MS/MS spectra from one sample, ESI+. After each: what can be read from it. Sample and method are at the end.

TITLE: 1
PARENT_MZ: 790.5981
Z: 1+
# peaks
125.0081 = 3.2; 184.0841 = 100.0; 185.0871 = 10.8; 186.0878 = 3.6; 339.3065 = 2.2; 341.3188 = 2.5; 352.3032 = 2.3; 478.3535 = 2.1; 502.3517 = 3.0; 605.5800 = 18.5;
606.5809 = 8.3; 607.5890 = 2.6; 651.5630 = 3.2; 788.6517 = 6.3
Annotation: The ion is C43H85NO9P+. Likely class: Glycerophospholipids. Retention 12.3 min.

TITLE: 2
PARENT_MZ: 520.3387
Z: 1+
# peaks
104.1083 = 22.9; 125.0010 = 9.8; 146.9833 = 23.2 = C4H4O4P+; 166.0646 = 3.0; 184.0745 = 100.0 = C12H10NO+; 210.9727 = 2.3; 240.0979 = 2.4; 240.2403 = 3.0; 257.2431 = 2.7; 258.1128 = 3.0;
313.2725 = 29.4 = C19H37O3+; 314.2777 = 12.9; 315.2823 = 3.6; 337.2741 = 6.0 = C21H37O3+; 433.2381 = 3.0; 459.2473 = 11.7; 460.2527 = 3.3; 461.2525 = 3.1; 473.1941 = 5.5; 502.3278 = 2.7;
518.3206 = 3.4; 520.3367 = 13.8 = C26H51NO7P+ (precursor)
Annotation: The ion is C26H51NO7P+. Retention 5.7 min.

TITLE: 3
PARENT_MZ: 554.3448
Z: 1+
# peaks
98.9859 = 4.8; 109.1036 = 2.7; 155.0114 = 25.0; 173.0221 = 16.4; 295.2982 = 3.7; 369.3366 = 100.0 = C23H45O3+; 370.3399 = 24.7; 371.3413 = 4.6; 382.3314 = 9.1 = C23H44NO3+; 383.3358 = 4.0;
449.3025 = 3.6
Annotation: The ion is C26H53NO9P+. Likely class: Glycerophospholipids. Retention 7.5 min.

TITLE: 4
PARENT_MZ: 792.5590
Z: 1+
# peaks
125.0001 = 2.9; 184.0733 = 100.0 = C5H15NO4P+; 185.0759 = 15.9; 186.0778 = 7.7; 605.5432 = 11.7; 606.5479 = 6.0; 788.5963 = 2.4; 789.6019 = 2.4; 790.5498 = 4.6
Annotation: The ion is best explained as C45H79NO8P+. Retention 9.2 min.

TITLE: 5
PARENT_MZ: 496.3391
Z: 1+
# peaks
98.9864 = 3.3; 104.1086 = 21.5; 123.0407 = 3.9; 125.0011 = 3.9; 136.9321 = 3.9; 148.9817 = 2.6; 155.0117 = 2.8; 158.0414 = 2.6; 184.0747 = 100.0 = C12H10NO+; 185.0775 = 6.9;
205.1981 = 2.8; 216.0666 = 2.6; 258.1103 = 4.1; 292.3014 = 8.0; 293.3105 = 4.1; 310.3103 = 4.0; 313.2735 = 4.5 = C19H37O3+; 326.9215 = 2.5; 419.2057 = 2.6; 475.2094 = 3.2;
478.3266 = 4.0 = C24H49NO6P+ loss of H2O; 496.3396 = 18.3 = C24H51NO7P+ (precursor)
Annotation: Level 3: C24H51NO7P | [M]+ | LPC 16:0 or isomer. Retention 6.3 min.

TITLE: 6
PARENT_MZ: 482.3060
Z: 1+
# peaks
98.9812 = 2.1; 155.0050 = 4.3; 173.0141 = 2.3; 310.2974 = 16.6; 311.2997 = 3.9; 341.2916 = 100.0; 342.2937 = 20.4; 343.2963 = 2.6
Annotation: Formula only (level 4): ion C26H45NO5P+; adduct uncertain. Retention 6.7 min.

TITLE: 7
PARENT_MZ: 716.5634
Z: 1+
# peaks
184.0743 = 100.0 = C12H10NO+; 185.0783 = 3.5; 252.2687 = 25.7 = C17H34N+; 253.2726 = 4.7; 254.2477 = 2.8; 264.2689 = 100.0 = C18H34N+; 265.2717 = 21.9; 272.2582 = 5.2 = C16H34NO2+; 282.2791 = 12.6 = C18H36NO+; 283.2806 = 3.5;
506.4915 = 7.6 = C33H64NO2+; 507.4973 = 2.9; 518.4911 = 28.1 = C34H64NO2+; 519.4944 = 8.6; 520.5079 = 4.8 = C34H66NO2+; 536.5009 = 14.8 = C34H66NO3+; 537.5060 = 6.3; 575.4962 = 5.2; 577.5158 = 7.3 = C37H69O4+; 578.5236 = 3.9;
698.5508 = 7.8 = C40H76NO8+ loss of H2O; 699.5534 = 3.2
Annotation: Ion C40H78NO9+; neutral C40H77NO9, RDBE 3; structure open. Retention 11.1 min.

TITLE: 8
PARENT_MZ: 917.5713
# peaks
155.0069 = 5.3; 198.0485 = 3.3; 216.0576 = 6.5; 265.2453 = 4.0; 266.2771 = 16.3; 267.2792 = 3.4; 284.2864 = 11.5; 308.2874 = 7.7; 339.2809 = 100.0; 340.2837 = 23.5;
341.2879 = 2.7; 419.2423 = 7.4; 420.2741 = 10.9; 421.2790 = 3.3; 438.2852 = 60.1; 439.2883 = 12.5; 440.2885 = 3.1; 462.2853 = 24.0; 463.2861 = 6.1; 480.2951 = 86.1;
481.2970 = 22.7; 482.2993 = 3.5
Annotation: Not annotated. Retention 6.2 min.

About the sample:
Organism: Homo sapiens
Instrument: maXis
Study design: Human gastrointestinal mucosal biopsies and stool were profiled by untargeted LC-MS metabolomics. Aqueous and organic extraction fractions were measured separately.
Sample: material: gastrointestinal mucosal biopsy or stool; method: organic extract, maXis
Dataset: Human dataset
Accession: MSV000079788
